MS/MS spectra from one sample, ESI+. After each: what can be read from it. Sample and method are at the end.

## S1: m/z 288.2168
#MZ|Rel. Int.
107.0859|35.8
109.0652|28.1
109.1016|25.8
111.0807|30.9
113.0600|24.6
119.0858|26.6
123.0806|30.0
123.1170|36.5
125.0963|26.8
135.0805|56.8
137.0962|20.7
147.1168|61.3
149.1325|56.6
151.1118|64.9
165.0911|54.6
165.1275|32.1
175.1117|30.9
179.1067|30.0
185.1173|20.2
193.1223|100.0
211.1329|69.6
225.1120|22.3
Ion C15H30NO4+, likely [M+NH4]+ of C15H26O4; structure open. RT = 428 s.
Peak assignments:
- 107.0859 = C8H11+ loss of C7H19NO4
- 109.0652 = C7H9O+ loss of C8H21NO3
- 109.1016 = C8H13+ loss of C7H17NO4
- 111.0807 = C7H11O+ loss of C8H19NO3
- 113.0600 = C6H9O2+ loss of C9H21NO2
- 119.0858 = C9H11+ loss of C6H19NO4
- 123.1170 = C9H15+ loss of C6H15NO4
- 125.0963 = C8H13O+ loss of C7H17NO3
- 147.1168 = C11H15+ loss of C4H15NO4
- 149.1325 = C11H17+ loss of C4H13NO4
- 151.1118 = C10H15O+ loss of C5H15NO3
- 175.1117 = C12H15O+ loss of C3H15NO3
- 185.1173 = C10H17O3+ loss of C5H13NO
- 193.1223 = C12H17O2+ loss of C3H13NO2
- 211.1329 = C12H19O3+ loss of C3H11NO

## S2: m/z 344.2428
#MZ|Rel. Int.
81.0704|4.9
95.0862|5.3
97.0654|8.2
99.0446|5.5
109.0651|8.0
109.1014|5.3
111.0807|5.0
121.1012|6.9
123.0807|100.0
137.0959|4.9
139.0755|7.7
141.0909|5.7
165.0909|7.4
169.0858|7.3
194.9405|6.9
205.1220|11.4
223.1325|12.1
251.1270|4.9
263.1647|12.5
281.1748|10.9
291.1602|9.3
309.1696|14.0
Ion formula C18H34NO5+; adduct and structure open. RT = 415 s.
Peak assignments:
- 81.0704 = C6H9+
- 95.0862 = C7H11+
- 97.0654 = C6H9O+
- 99.0446 = C5H7O2+
- 109.0651 = C7H9O+
- 109.1014 = C8H13+
- 111.0807 = C7H11O+
- 139.0755 = C8H11O2+
- 141.0909 = C8H13O2+
- 165.0909 = C10H13O2+ loss of C8H21NO3
- 169.0858 = C9H13O3+ loss of C9H21NO2
- 263.1647 = C16H23O3+ loss of C2H11NO2
- 281.1748 = C16H25O4+ loss of C2H9NO

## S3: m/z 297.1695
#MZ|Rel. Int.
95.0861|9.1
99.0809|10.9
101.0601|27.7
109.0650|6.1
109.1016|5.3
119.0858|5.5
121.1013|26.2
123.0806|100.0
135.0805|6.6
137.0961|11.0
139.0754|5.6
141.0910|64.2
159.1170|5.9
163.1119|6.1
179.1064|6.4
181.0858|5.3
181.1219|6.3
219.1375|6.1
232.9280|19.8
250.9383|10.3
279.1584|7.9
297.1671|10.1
Ion C16H25O5+, likely [M+H]+ of C16H24O5; structure open. RT = 407 s.
Candidates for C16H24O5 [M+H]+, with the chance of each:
- CCC1CC2CC(=O)OC3OC4(C)CCC(C1C)C23OO4, p=0.06
- Ovalicine subst., COC1C(=O)CCC2(CO2)C1(O)C1(C)OC1CC=C(C)C, p=0.06
- CC1CCC2C(C)C(=O)OC3(C)OC4(C)CCC1C23OO4, p=0.05
- something else, p=0.83
Peak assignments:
- 95.0861 = C7H11+
- 99.0809 = C6H11O+ loss of C10H14O4
- 101.0601 = C5H9O2+ loss of C11H16O3
- 109.0650 = C7H9O+ loss of C9H16O4
- 109.1016 = C8H13+ loss of C8H12O5
- 119.0858 = C9H11+ loss of C7H14O5
- 139.0754 = C8H11O2+ loss of C8H14O3
- 141.0910 = C8H13O2+ loss of C8H12O3
- 159.1170 = C12H15+ loss of C4H10O5
- 163.1119 = C11H15O+ loss of C5H10O4
- 179.1064 = C11H15O2+ loss of C5H10O3
- 181.0858 = C10H13O3+ loss of C6H12O2
- 181.1219 = C11H17O2+ loss of C5H8O3
- 297.1671 = precursor

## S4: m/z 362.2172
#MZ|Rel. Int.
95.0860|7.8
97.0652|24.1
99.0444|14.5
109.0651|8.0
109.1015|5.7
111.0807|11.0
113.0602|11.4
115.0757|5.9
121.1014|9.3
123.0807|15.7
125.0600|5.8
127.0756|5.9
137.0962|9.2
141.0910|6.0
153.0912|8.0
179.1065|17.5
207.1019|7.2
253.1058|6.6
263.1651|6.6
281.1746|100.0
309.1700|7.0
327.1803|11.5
Ion C17H32NO7+, likely [M+NH4]+ of C17H28O7; structure open. RT = 406 s.
Peak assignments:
- 95.0860 = C7H11+
- 97.0652 = C6H9O+
- 99.0444 = C5H7O2+
- 109.0651 = C7H9O+
- 109.1015 = C8H13+
- 111.0807 = C7H11O+
- 113.0602 = C6H9O2+
- 115.0757 = C6H11O2+
- 125.0600 = C7H9O2+
- 127.0756 = C7H11O2+
- 141.0910 = C8H13O2+
- 153.0912 = C9H13O2+
- 179.1065 = C11H15O2+ loss of C6H17NO5
- 263.1651 = C16H23O3+ loss of CH9NO4
- 281.1746 = C16H25O4+ loss of CH7NO3
- 309.1700 = C17H25O5+ loss of 2 H2O + NH3
- 327.1803 = C17H27O6+ loss of H2O + NH3

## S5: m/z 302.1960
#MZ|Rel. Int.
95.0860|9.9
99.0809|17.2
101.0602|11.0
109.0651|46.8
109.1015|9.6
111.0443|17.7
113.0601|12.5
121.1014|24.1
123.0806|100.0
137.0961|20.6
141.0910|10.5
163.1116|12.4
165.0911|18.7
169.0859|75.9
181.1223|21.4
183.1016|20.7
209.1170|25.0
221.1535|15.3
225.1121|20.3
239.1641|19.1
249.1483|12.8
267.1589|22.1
Ion C15H28NO5+, likely [M+NH4]+ of C15H24O5; structure open. RT = 403 s.
Peak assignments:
- 95.0860 = C7H11+
- 99.0809 = C6H11O+
- 101.0602 = C5H9O2+
- 109.0651 = C7H9O+ loss of C8H19NO4
- 109.1015 = C8H13+ loss of C7H15NO5
- 111.0443 = C6H7O2+ loss of C9H21NO3
- 113.0601 = C6H9O2+ loss of C9H19NO3
- 141.0910 = C8H13O2+ loss of C7H15NO3
- 163.1116 = C11H15O+ loss of C4H13NO4
- 165.0911 = C10H13O2+ loss of C5H15NO3
- 169.0859 = C9H13O3+ loss of C6H15NO2
- 181.1223 = C11H17O2+ loss of C4H11NO3
- 183.1016 = C10H15O3+ loss of C5H13NO2
- 209.1170 = C12H17O3+ loss of C3H11NO2
- 221.1535 = C14H21O2+ loss of CH7NO3
- 225.1121 = C12H17O4+ loss of C3H11NO
- 239.1641 = C14H23O3+ loss of CH5NO2
- 249.1483 = C15H21O3+ loss of 2 H2O + NH3
- 267.1589 = C15H23O4+ loss of H2O + NH3

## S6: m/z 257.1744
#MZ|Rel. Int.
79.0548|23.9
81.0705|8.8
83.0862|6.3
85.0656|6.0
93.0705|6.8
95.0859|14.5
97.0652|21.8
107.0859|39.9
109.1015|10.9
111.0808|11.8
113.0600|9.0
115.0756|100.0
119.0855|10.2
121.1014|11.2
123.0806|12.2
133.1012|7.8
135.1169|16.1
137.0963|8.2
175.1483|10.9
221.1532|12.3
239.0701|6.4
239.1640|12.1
Ion formula C14H25O4+; adduct and structure open. RT = 417 s.
Peak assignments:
- 79.0548 = C6H7+ loss of C8H18O4
- 81.0705 = C6H9+ loss of C8H16O4
- 83.0862 = C6H11+ loss of C8H14O4
- 85.0656 = C5H9O+ loss of C9H16O3
- 93.0705 = C7H9+ loss of C7H16O4
- 95.0859 = C7H11+ loss of C7H14O4
- 97.0652 = C6H9O+ loss of C8H16O3
- 107.0859 = C8H11+ loss of C6H14O4
- 109.1015 = C8H13+ loss of C6H12O4
- 111.0808 = C7H11O+ loss of C7H14O3
- 113.0600 = C6H9O2+ loss of C8H16O2
- 115.0756 = C6H11O2+ loss of C8H14O2
- 119.0855 = C9H11+ loss of C5H14O4
- 135.1169 = C10H15+ loss of C4H10O4
- 175.1483 = C13H19+ loss of CH6O4
- 239.1640 = C14H23O3+ loss of H2O

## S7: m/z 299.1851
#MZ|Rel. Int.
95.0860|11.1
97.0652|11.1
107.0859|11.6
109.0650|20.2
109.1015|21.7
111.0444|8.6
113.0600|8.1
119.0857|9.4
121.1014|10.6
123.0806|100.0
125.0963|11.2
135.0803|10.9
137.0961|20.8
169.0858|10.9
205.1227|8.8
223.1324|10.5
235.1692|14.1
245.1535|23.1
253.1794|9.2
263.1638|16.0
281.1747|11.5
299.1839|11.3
Ion formula C16H27O5+; adduct and structure open. RT = 422 s.
Peak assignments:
- 95.0860 = C7H11+
- 97.0652 = C6H9O+
- 107.0859 = C8H11+ loss of C8H16O5
- 109.0650 = C7H9O+ loss of C9H18O4
- 109.1015 = C8H13+ loss of C8H14O5
- 111.0444 = C6H7O2+ loss of C10H20O3
- 113.0600 = C6H9O2+ loss of C10H18O3
- 119.0857 = C9H11+ loss of C7H16O5
- 125.0963 = C8H13O+ loss of C8H14O4
- 169.0858 = C9H13O3+ loss of C7H14O2
- 205.1227 = C13H17O2+ loss of C3H10O3
- 235.1692 = C15H23O2+ loss of CH2O2 + H2O
- 245.1535 = C16H21O2+ loss of 3 H2O
- 281.1747 = C16H25O4+ loss of H2O
- 299.1839 = precursor

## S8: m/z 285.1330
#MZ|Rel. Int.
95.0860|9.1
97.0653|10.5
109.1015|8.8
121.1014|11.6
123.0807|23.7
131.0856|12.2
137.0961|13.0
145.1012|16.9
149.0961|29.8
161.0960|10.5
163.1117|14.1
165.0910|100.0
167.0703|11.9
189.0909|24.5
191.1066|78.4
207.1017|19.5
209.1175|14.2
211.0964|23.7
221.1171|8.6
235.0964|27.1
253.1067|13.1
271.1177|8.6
Ion C14H21O6+, likely [M+H]+ of C14H20O6; structure open. RT = 407 s.
Peak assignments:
- 95.0860 = C7H11+ loss of C7H10O6
- 97.0653 = C6H9O+ loss of C8H12O5
- 109.1015 = C8H13+ loss of C6H8O6
- 131.0856 = C10H11+ loss of C4H10O6
- 145.1012 = C11H13+ loss of C3H8O6
- 149.0961 = C10H13O+ loss of C4H8O5
- 161.0960 = C11H13O+ loss of C3H8O5
- 163.1117 = C11H15O+ loss of C3H6O5
- 165.0910 = C10H13O2+ loss of C4H8O4
- 167.0703 = C9H11O3+ loss of C5H10O3
- 189.0909 = C12H13O2+ loss of C2H8O4
- 191.1066 = C12H15O2+ loss of C2H6O4
- 207.1017 = C12H15O3+ loss of C2H6O3
- 209.1175 = C12H17O3+ loss of C2H4O3
- 211.0964 = C11H15O4+ loss of C3H6O2
- 221.1171 = C13H17O3+ loss of CH2O2 + H2O
- 235.0964 = C13H15O4+ loss of CH6O2
- 271.1177 = C13H19O6+ loss of CH2

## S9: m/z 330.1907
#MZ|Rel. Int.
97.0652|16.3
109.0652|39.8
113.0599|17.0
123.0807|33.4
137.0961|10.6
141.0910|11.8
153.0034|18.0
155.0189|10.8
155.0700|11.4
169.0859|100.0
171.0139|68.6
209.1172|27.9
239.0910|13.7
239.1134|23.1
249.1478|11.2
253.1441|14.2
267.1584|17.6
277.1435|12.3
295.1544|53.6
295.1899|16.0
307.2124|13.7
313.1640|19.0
Ion C16H28NO6+, likely [M+NH4]+ of C16H24O6; structure open. RT = 398 s.
Peak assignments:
- 97.0652 = C6H9O+
- 109.0652 = C7H9O+
- 113.0599 = C6H9O2+
- 141.0910 = C8H13O2+ loss of C8H15NO4
- 155.0700 = C8H11O3+ loss of C8H17NO3
- 169.0859 = C9H13O3+ loss of C7H15NO3
- 209.1172 = C12H17O3+ loss of C4H11NO3
- 253.1441 = C14H21O4+ loss of C2H7NO2
- 277.1435 = C16H21O4+ loss of 2 H2O + NH3
- 295.1544 = C16H23O5+ loss of H2O + NH3

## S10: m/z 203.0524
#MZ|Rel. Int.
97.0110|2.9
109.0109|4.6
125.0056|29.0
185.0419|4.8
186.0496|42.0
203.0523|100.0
[M+H]+ of Diphenylsulfoxide (C12H10OS); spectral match. O=S(c1ccccc1)c1ccccc1. (Benzenoids / Benzene and substituted derivatives). RT = 410 s.
Peak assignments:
- 97.0110 = C5H5S+ loss of C7H6O
- 109.0109 = C6H5S+ loss of C6H6O
- 125.0056 = C6H5OS+ (*S(=O)c1ccccc1)
- 185.0419 = C12H9S+ loss of H2O
- 186.0496 = C12H10S+•
- 203.0523 = precursor

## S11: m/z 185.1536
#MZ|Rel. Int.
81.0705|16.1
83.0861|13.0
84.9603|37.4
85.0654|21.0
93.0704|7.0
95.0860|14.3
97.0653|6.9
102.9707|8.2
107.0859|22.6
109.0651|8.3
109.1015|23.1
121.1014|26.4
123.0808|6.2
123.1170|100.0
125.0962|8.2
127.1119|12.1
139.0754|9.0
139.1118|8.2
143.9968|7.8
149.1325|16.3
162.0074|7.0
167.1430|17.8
Ion C11H21O2+, likely [M+H]+ of C11H20O2; structure open. RT = 427 s.
Candidates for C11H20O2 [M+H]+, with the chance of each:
- undecane-2,9-dione, CCC(=O)CCCCCCC(C)=O, p=0.10
- CCC(=O)C1(C)CC(O)CC1(C)C, p=0.04
- something else, p=0.86
Peak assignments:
- 81.0705 = C6H9+ loss of C5H12O2
- 83.0861 = C6H11+ loss of C5H10O2
- 85.0654 = C5H9O+ loss of C6H12O
- 93.0704 = C7H9+ loss of C4H12O2
- 95.0860 = C7H11+ loss of C4H10O2
- 97.0653 = C6H9O+ loss of C5H12O
- 107.0859 = C8H11+ loss of C3H10O2
- 109.1015 = C8H13+ loss of C3H8O2
- 123.1170 = C9H15+ loss of C2H6O2
- 125.0962 = C8H13O+ loss of C3H8O
- 127.1119 = C8H15O+ loss of C3H6O
- 139.1118 = C9H15O+ loss of C2H6O
- 149.1325 = C11H17+ loss of 2 H2O
- 167.1430 = C11H19O+ loss of H2O

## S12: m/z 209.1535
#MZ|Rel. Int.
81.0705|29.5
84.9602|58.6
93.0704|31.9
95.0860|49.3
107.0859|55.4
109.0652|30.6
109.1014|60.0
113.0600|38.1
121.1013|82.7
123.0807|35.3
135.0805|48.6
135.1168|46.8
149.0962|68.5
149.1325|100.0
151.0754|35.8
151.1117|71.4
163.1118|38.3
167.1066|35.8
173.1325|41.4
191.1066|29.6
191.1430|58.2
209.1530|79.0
Ion formula C13H21O2+; adduct and structure open. RT = 415 s.
Peak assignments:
- 81.0705 = C6H9+ loss of C7H12O2
- 93.0704 = C7H9+ loss of C6H12O2
- 95.0860 = C7H11+ loss of C6H10O2
- 107.0859 = C8H11+ loss of C5H10O2
- 109.0652 = C7H9O+ loss of C6H12O
- 109.1014 = C8H13+ loss of C5H8O2
- 113.0600 = C6H9O2+ loss of C7H12
- 135.1168 = C10H15+ loss of C3H6O2
- 149.0962 = C10H13O+ loss of C3H8O
- 149.1325 = C11H17+ loss of C2H4O2
- 151.0754 = C9H11O2+ loss of C4H10
- 151.1117 = C10H15O+ loss of C3H6O
- 163.1118 = C11H15O+ loss of C2H6O
- 167.1066 = C10H15O2+ loss of C3H6
- 173.1325 = C13H17+ loss of 2 H2O
- 191.1430 = C13H19O+ loss of H2O
- 209.1530 = precursor

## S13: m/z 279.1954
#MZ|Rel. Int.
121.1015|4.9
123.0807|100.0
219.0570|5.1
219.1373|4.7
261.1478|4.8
Precursor ion composition C17H27O3+; no structure assigned. RT = 429 s

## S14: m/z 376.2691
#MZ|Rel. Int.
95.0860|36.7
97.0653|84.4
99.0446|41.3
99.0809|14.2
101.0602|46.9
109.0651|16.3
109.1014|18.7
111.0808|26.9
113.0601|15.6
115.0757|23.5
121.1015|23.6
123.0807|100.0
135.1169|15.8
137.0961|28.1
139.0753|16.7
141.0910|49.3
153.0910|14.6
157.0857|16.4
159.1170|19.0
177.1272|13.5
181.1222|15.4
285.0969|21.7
Ion C19H38NO6+, likely [M+NH4]+ of C19H34O6; structure open. RT = 408 s.
Peak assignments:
- 95.0860 = C7H11+
- 97.0653 = C6H9O+
- 99.0446 = C5H7O2+
- 99.0809 = C6H11O+
- 101.0602 = C5H9O2+
- 109.0651 = C7H9O+
- 109.1014 = C8H13+
- 111.0808 = C7H11O+
- 113.0601 = C6H9O2+
- 115.0757 = C6H11O2+
- 135.1169 = C10H15+
- 139.0753 = C8H11O2+
- 141.0910 = C8H13O2+
- 153.0910 = C9H13O2+
- 157.0857 = C8H13O3+
- 159.1170 = C12H15+
- 177.1272 = C12H17O+ loss of C7H21NO5
- 181.1222 = C11H17O2+ loss of C8H21NO4

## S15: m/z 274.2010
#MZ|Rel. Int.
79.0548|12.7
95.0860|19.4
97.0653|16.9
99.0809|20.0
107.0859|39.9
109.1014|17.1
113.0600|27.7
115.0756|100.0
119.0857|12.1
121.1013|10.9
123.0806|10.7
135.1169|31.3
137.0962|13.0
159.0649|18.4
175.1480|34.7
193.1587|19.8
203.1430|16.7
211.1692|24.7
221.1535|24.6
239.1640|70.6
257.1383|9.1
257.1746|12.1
Ion formula C14H28NO4+; adduct and structure open. RT = 414 s.
Peak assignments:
- 79.0548 = C6H7+ loss of C8H21NO4
- 95.0860 = C7H11+ loss of C7H17NO4
- 97.0653 = C6H9O+ loss of C8H19NO3
- 99.0809 = C6H11O+ loss of C8H17NO3
- 107.0859 = C8H11+ loss of C6H17NO4
- 109.1014 = C8H13+ loss of C6H15NO4
- 113.0600 = C6H9O2+ loss of C8H19NO2
- 115.0756 = C6H11O2+ loss of C8H17NO2
- 119.0857 = C9H11+ loss of C5H17NO4
- 135.1169 = C10H15+ loss of C4H13NO4
- 159.0649 = C7H11O4+ loss of C7H17N
- 175.1480 = C13H19+ loss of CH9NO4
- 193.1587 = C13H21O+ loss of CH7NO3
- 203.1430 = C14H19O+ loss of H9NO3
- 211.1692 = C13H23O2+ loss of CH5NO2
- 221.1535 = C14H21O2+ loss of 2 H2O + NH3
- 239.1640 = C14H23O3+ loss of H2O + NH3
- 257.1746 = C14H25O4+ loss of NH3

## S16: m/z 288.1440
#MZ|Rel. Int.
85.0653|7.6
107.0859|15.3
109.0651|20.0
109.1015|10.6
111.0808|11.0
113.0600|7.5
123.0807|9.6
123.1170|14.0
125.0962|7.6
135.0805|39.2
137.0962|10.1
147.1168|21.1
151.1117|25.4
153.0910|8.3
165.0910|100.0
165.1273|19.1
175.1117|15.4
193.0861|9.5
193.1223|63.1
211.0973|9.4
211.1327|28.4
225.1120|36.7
Ion formula C13H22NO6+; adduct and structure open. RT = 420 s.
Peak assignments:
- 85.0653 = C5H9O+
- 107.0859 = C8H11+ loss of C5H11NO6
- 109.0651 = C7H9O+ loss of C6H13NO5
- 109.1015 = C8H13+ loss of C5H9NO6
- 111.0808 = C7H11O+ loss of C6H11NO5
- 113.0600 = C6H9O2+ loss of C7H13NO4
- 123.1170 = C9H15+ loss of C4H7NO6
- 125.0962 = C8H13O+ loss of C5H9NO5
- 147.1168 = C11H15+ loss of C2H7NO6
- 151.1117 = C10H15O+ loss of C3H7NO5
- 153.0910 = C9H13O2+ loss of C4H9NO4
- 165.0910 = C10H13O2+ loss of C3H9NO4
- 165.1273 = C11H17O+ loss of C2H5NO5
- 175.1117 = C12H15O+ loss of CH7NO5
- 193.0861 = C11H13O3+ loss of C2H9NO3
- 193.1223 = C12H17O2+ loss of CH5NO4
- 211.0973 = C11H15O4+ loss of C2H7NO2
- 211.1327 = C12H19O3+ loss of CH3NO3
- 225.1120 = C12H17O4+ loss of CH5NO2

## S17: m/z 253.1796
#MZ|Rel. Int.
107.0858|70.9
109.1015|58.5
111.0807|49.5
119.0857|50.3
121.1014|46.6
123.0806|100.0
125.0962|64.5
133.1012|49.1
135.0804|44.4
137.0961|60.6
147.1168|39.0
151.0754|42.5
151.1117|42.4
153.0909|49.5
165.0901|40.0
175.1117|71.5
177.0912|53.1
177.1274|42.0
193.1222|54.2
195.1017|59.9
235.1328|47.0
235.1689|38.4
Ion formula C15H25O3+; adduct and structure open. RT = 412 s.
Peak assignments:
- 107.0858 = C8H11+ loss of C7H14O3
- 109.1015 = C8H13+ loss of C7H12O3
- 111.0807 = C7H11O+ loss of C8H14O2
- 119.0857 = C9H11+ loss of C6H14O3
- 125.0962 = C8H13O+ loss of C7H12O2
- 147.1168 = C11H15+ loss of C4H10O3
- 151.0754 = C9H11O2+ loss of C6H14O
- 151.1117 = C10H15O+ loss of C5H10O2
- 153.0909 = C9H13O2+ loss of C6H12O
- 175.1117 = C12H15O+ loss of C3H10O2
- 177.1274 = C12H17O+ loss of C3H8O2
- 193.1222 = C12H17O2+ loss of C3H8O
- 195.1017 = C11H15O3+ loss of C4H10

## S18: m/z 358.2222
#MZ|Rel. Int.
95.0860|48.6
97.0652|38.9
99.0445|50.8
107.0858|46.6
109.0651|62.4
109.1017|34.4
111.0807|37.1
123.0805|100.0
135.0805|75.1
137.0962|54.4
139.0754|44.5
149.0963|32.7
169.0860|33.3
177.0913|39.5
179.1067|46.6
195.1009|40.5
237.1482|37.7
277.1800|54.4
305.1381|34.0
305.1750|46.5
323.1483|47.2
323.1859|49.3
Ion C18H32NO6+, likely [M+NH4]+ of C18H28O6; structure open. RT = 410 s.
Peak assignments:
- 95.0860 = C7H11+
- 97.0652 = C6H9O+
- 99.0445 = C5H7O2+
- 107.0858 = C8H11+
- 109.0651 = C7H9O+
- 109.1017 = C8H13+
- 111.0807 = C7H11O+
- 139.0754 = C8H11O2+
- 149.0963 = C10H13O+
- 169.0860 = C9H13O3+ loss of C9H19NO3
- 177.0913 = C11H13O2+ loss of C7H19NO4
- 179.1067 = C11H15O2+ loss of C7H17NO4
- 277.1800 = C17H25O3+ loss of CH7NO3
- 305.1750 = C18H25O4+ loss of 2 H2O + NH3
- 323.1859 = C18H27O5+ loss of H2O + NH3

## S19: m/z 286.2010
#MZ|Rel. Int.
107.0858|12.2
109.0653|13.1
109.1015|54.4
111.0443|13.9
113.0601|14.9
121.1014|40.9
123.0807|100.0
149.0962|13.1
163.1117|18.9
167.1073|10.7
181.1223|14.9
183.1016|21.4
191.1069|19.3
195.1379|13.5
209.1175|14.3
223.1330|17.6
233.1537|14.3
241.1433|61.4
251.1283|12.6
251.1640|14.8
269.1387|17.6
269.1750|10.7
Ion C15H28NO4+, likely [M+NH4]+ of C15H24O4; structure open. RT = 426 s.
Peak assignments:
- 107.0858 = C8H11+ loss of C7H17NO4
- 109.0653 = C7H9O+ loss of C8H19NO3
- 109.1015 = C8H13+ loss of C7H15NO4
- 111.0443 = C6H7O2+ loss of C9H21NO2
- 113.0601 = C6H9O2+ loss of C9H19NO2
- 149.0962 = C10H13O+ loss of C5H15NO3
- 167.1073 = C10H15O2+ loss of C5H13NO2
- 181.1223 = C11H17O2+ loss of C4H11NO2
- 183.1016 = C10H15O3+ loss of C5H13NO
- 191.1069 = C12H15O2+ loss of C3H13NO2
- 195.1379 = C12H19O2+ loss of C3H9NO2
- 209.1175 = C12H17O3+ loss of C3H11NO
- 223.1330 = C13H19O3+ loss of C2H9NO
- 233.1537 = C15H21O2+ loss of 2 H2O + NH3
- 241.1433 = C13H21O4+ loss of C2H7N
- 251.1640 = C15H23O3+ loss of H2O + NH3
- 269.1750 = C15H25O4+ loss of NH3

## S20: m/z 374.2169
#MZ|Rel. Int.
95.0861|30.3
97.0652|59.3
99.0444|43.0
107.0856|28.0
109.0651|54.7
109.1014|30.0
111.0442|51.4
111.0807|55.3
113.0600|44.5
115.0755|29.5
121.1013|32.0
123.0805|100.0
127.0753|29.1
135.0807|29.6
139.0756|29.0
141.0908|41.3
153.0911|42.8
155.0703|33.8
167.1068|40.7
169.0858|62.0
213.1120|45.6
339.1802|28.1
Ion C18H32NO7+, likely [M+NH4]+ of C18H28O7; structure open. RT = 412 s.
Peak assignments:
- 95.0861 = C7H11+
- 97.0652 = C6H9O+
- 99.0444 = C5H7O2+
- 107.0856 = C8H11+
- 109.0651 = C7H9O+
- 109.1014 = C8H13+
- 111.0442 = C6H7O2+
- 111.0807 = C7H11O+
- 113.0600 = C6H9O2+
- 115.0755 = C6H11O2+
- 127.0753 = C7H11O2+
- 139.0756 = C8H11O2+
- 141.0908 = C8H13O2+
- 153.0911 = C9H13O2+
- 155.0703 = C8H11O3+
- 167.1068 = C10H15O2+
- 169.0858 = C9H13O3+
- 213.1120 = C11H17O4+ loss of C7H15NO3
- 339.1802 = C18H27O6+ loss of H2O + NH3

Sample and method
MS platform: Q Exactive
Method: IODA acquisition, positive mode
Run type: blank
Dataset: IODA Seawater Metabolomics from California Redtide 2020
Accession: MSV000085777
